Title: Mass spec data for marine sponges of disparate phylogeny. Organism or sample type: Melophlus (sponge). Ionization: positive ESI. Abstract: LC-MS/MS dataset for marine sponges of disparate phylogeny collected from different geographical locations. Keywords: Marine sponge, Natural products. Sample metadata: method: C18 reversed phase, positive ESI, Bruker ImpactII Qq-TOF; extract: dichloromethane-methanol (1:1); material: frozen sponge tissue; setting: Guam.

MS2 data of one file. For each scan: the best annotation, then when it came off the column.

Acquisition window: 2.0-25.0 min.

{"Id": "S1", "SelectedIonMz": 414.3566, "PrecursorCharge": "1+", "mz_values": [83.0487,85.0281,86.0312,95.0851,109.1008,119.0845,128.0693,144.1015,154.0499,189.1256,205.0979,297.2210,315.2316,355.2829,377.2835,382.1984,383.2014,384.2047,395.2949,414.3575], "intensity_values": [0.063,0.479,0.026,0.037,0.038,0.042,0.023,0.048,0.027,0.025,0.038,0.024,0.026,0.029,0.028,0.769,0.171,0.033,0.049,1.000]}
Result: Level 3: CAR 17:0 | C24H47NO4 | [M+H]+. tR 12.3 min.
Fragment ions: m/z 83.0487 C5H7O+; m/z 85.0281 C4H5O2+; m/z 95.0851 C7H11+; m/z 109.1008 C8H13+; m/z 119.0845 C9H11+; m/z 144.1015 C7H14NO2+; m/z 414.3575 C24H48NO4+ (precursor)

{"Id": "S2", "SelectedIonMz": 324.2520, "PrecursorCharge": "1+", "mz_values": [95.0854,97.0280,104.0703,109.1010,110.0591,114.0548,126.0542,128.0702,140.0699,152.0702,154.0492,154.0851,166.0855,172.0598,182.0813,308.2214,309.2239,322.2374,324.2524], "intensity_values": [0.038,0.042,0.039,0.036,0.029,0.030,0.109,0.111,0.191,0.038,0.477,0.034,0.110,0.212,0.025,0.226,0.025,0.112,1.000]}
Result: Likely formula C19H33NO3 ([M+H]+, ion C19H34NO3+). Class: Pyrrolidines. tR 12.3 min.
Fragment ions: m/z 95.0854 C7H11+; m/z 97.0280 C5H5O2+; m/z 104.0703 C4H10NO2+; m/z 109.1010 C8H13+; m/z 110.0591 C6H8NO+; m/z 114.0548 C5H8NO2+; m/z 126.0542 C6H8NO2+; m/z 128.0702 C6H10NO2+; m/z 140.0699 C7H10NO2+; m/z 152.0702 C8H10NO2+; m/z 154.0492 C7H8NO3+; m/z 154.0851 C8H12NO2+; m/z 166.0855 C9H12NO2+; m/z 182.0813 C9H12NO3+; m/z 308.2214 C18H30NO3+ (CH4 lost); m/z 324.2524 C19H34NO3+ (precursor)
Chance of each structure for C19H33NO3 [M+H]+: Melophlin O, CCC(C)CCCCCCCCC(O)=C1C(=O)C(C)N(C)C1=O: 15%; Melophlin N, CC(C)CCCCCCCCCC(O)=C1C(=O)C(C)N(C)C1=O: 12%; Melophlin C, CCCCCCCC(C)CCCC(O)=C1C(=O)C(C)N(C)C1=O: 9%; melophlin B, CCCCCCCCC(C)CCC(O)=C1C(=O)C(C)N(C)C1=O: 6%; none of these: 58%

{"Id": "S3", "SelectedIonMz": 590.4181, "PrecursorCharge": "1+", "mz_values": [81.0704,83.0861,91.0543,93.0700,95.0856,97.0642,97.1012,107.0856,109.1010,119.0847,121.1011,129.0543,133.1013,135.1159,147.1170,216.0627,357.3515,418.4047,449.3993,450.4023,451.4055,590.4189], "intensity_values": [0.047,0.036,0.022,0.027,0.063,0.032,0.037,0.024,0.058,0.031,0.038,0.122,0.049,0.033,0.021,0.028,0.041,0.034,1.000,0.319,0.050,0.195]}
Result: The ion is C31H61NO7P+. Class: Glycerophospholipids. tR 15.9 min.
Fragment ions: m/z 81.0704 C6H9+; m/z 95.0856 C7H11+; m/z 109.1010 C8H13+; m/z 129.0543 C6H9O3+; m/z 133.1013 C10H13+; m/z 357.3515 C26H45+; m/z 449.3993 C29H53O3+; m/z 590.4189 C31H61NO7P+ (precursor)

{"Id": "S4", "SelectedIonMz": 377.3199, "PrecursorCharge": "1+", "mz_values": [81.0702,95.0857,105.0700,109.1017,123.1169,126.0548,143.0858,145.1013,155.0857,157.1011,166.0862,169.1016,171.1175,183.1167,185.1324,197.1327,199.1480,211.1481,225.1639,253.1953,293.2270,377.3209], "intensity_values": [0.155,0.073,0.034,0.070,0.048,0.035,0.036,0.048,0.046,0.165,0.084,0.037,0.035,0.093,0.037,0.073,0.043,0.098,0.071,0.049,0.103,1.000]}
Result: The ion is C28H41+. tR 17.5 min.
Fragment ions: m/z 81.0702 C6H9+; m/z 95.0857 C7H11+; m/z 105.0700 C8H9+; m/z 109.1017 C8H13+; m/z 123.1169 C9H15+; m/z 143.0858 C11H11+; m/z 145.1013 C11H13+; m/z 155.0857 C12H11+; m/z 157.1011 C12H13+; m/z 169.1016 C13H13+; m/z 171.1175 C13H15+; m/z 183.1167 C14H15+; m/z 185.1324 C14H17+; m/z 197.1327 C15H17+; m/z 199.1480 C15H19+; m/z 211.1481 C16H19+; m/z 225.1639 C17H21+; m/z 253.1953 C19H25+; m/z 293.2270 C22H29+ (C6H12 lost); m/z 377.3209 C28H41+ (precursor)

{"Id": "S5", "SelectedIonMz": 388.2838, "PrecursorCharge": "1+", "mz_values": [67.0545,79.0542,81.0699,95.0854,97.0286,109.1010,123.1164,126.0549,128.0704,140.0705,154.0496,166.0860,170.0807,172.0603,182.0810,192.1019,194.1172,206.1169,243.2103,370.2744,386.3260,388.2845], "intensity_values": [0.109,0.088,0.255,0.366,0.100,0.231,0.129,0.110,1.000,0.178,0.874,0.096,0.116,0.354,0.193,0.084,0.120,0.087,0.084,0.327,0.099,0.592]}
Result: Likely formula C24H37NO3 ([M+H]+, ion C24H38NO3+). tR 15.8 min.
Fragment ions: m/z 67.0545 C5H7+; m/z 79.0542 C6H7+; m/z 81.0699 C6H9+; m/z 95.0854 C7H11+; m/z 97.0286 C5H5O2+; m/z 109.1010 C8H13+; m/z 123.1164 C9H15+; m/z 126.0549 C6H8NO2+; m/z 128.0704 C6H10NO2+; m/z 140.0705 C7H10NO2+; m/z 154.0496 C7H8NO3+; m/z 166.0860 C9H12NO2+; m/z 170.0807 C8H12NO3+; m/z 182.0810 C9H12NO3+; m/z 192.1019 C11H14NO2+; m/z 194.1172 C11H16NO2+; m/z 206.1169 C12H16NO2+; m/z 243.2103 C18H27+; m/z 370.2744 C24H36NO2+ (H2O lost); m/z 388.2845 C24H38NO3+ (precursor)

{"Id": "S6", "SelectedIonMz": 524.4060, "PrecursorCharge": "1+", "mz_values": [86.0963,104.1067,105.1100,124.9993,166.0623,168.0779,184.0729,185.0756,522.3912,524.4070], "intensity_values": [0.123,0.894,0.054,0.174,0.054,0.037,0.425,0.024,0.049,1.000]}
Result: Likely formula C27H58NO6P ([M+H]+, ion C27H59NO6P+). Class: Glycerophospholipids. tR 12.8 min.
Fragment ions: m/z 86.0963 C5H12N+; m/z 104.1067 C5H14NO+; m/z 124.9993 C2H6O4P+; m/z 166.0623 C5H13NO3P+; m/z 168.0779 C5H15NO3P+; m/z 184.0729 C5H15NO4P+; m/z 524.4070 C27H59NO6P+ (precursor)

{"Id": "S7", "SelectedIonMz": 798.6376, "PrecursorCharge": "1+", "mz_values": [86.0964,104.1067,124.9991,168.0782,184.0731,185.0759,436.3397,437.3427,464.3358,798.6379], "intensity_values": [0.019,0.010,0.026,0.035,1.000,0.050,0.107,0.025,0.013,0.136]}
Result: Lipid: PC O-38:3 (C46H88NO7P, [M+H]+). Only the total of carbons and double bonds is known. tR 16.3 min.
Fragment ions: m/z 184.0731 C5H15NO4P+; m/z 436.3397 C26H46NO4+; m/z 798.6379 C46H89NO7P+ (precursor)

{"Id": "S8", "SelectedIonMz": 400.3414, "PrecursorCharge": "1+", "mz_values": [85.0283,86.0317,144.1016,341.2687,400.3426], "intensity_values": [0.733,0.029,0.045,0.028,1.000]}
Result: The ion is C23H46NO4+. Class: Fatty Acyls. tR 11.8 min.
Fragment ions: m/z 85.0283 C4H5O2+; m/z 144.1016 C7H14NO2+; m/z 400.3426 C23H46NO4+ (precursor)

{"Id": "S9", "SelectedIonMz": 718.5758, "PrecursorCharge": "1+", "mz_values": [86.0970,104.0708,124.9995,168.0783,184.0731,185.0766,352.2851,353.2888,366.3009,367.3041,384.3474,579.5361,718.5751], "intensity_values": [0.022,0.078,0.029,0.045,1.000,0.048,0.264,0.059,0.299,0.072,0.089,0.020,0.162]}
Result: [M+H]+ of PC O-32:1, C40H80NO7P (rule-based lipid annotation). Sum composition; the individual chains are not resolved. tR 17.3 min.
Fragment ions: m/z 104.0708 C4H10NO2+; m/z 168.0783 C5H15NO3P+; m/z 184.0731 C5H15NO4P+; m/z 352.2851 C21H38NO3+; m/z 366.3009 C22H40NO3+; m/z 384.3474 C23H46NO3+; m/z 718.5751 C40H81NO7P+ (precursor)

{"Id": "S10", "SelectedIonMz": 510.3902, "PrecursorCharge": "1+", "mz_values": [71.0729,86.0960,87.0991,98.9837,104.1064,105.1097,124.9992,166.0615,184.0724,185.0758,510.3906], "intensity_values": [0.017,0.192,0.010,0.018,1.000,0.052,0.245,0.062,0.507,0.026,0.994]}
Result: [M+H]+ of LPC O-18:0, C26H56NO6P; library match, given at the level the spectrum supports. Branching and the place of the chain on the backbone are not determined. tR 12.3 min.
Fragment ions: m/z 86.0960 C5H12N+; m/z 98.9837 H4O4P+; m/z 104.1064 C5H14NO+; m/z 124.9992 C2H6O4P+; m/z 166.0615 C5H13NO3P+; m/z 184.0724 C5H15NO4P+; m/z 510.3906 C26H57NO6P+ (precursor)

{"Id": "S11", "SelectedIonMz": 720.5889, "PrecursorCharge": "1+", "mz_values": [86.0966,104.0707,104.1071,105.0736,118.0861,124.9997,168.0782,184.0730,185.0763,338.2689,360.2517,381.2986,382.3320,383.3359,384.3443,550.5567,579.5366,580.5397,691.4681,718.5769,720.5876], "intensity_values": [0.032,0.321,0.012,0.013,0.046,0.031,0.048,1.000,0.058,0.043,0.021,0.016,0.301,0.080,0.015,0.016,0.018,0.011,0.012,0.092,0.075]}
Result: Level 3: PC O-32:0 | C40H82NO7P | [M+H]+. tR 16.1 min.
Fragment ions: m/z 104.0707 C4H10NO2+; m/z 118.0861 C5H12NO2+; m/z 168.0782 C5H15NO3P+; m/z 184.0730 C5H15NO4P+; m/z 338.2689 C20H36NO3+; m/z 382.3320 C23H44NO3+; m/z 720.5876 C40H83NO7P+ (precursor)

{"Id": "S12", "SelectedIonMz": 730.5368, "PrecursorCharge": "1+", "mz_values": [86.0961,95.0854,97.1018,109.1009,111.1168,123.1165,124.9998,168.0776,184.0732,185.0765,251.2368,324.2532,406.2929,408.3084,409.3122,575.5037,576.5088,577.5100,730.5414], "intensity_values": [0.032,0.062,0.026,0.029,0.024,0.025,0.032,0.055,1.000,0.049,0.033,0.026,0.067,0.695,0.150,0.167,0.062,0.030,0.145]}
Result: [M+H]+ of PC 32:2, C40H76NO8P (rule-based lipid annotation). tR 15.1 min.
Fragment ions: m/z 95.0854 C7H11+; m/z 168.0776 C5H15NO3P+; m/z 184.0732 C5H15NO4P+; m/z 406.2929 C24H40NO4+; m/z 408.3084 C24H42NO4+; m/z 575.5037 C37H67O4+; m/z 730.5414 C40H77NO8P+ (precursor)

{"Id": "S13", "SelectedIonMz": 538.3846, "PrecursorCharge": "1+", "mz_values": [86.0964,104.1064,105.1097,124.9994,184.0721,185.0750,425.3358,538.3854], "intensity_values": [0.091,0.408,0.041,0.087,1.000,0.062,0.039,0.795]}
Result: Fragments are those of a lysophosphatidylcholine. Mass fits LPC 19:0, C27H56NO7P, as [M+H]+. Branching and the place of the chain on the backbone are not determined. tR 12.4 min.
Fragment ions: m/z 86.0964 C5H12N+; m/z 104.1064 C5H14NO+; m/z 124.9994 C2H6O4P+; m/z 184.0721 C5H15NO4P+; m/z 538.3854 C27H57NO7P+ (precursor)

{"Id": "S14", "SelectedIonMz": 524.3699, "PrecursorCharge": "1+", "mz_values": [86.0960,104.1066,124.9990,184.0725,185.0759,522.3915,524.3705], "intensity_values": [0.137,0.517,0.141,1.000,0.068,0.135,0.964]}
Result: lysophosphatidylcholine; LPC 18:0; C26H54NO7P; [M+H]+. The spectrum gives chain length, not branching or attachment site. tR 11.9 min.
Fragment ions: m/z 86.0960 C5H12N+; m/z 104.1066 C5H14NO+; m/z 124.9990 C2H6O4P+; m/z 184.0725 C5H15NO4P+; m/z 524.3705 C26H55NO7P+ (precursor)

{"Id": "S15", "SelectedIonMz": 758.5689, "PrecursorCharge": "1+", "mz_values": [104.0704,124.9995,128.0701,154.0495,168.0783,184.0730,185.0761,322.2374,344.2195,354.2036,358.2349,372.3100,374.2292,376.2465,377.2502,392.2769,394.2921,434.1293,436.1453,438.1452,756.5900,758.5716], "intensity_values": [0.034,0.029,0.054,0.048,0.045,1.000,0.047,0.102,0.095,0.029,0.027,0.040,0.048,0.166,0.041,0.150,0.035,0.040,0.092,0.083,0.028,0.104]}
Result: PC 34:2, C42H80NO8P, [M+H]+; phosphatidylcholine by its class-specific fragments. Only the total of carbons and double bonds is known. tR 14.2 min.
Fragment ions: m/z 128.0701 C6H10NO2+; m/z 154.0495 C7H8NO3+; m/z 168.0783 C5H15NO3P+; m/z 184.0730 C5H15NO4P+; m/z 322.2374 C19H32NO3+; m/z 372.3100 C21H42NO4+; m/z 376.2465 C22H34NO4+; m/z 392.2769 C23H38NO4+; m/z 758.5716 C42H81NO8P+ (precursor)
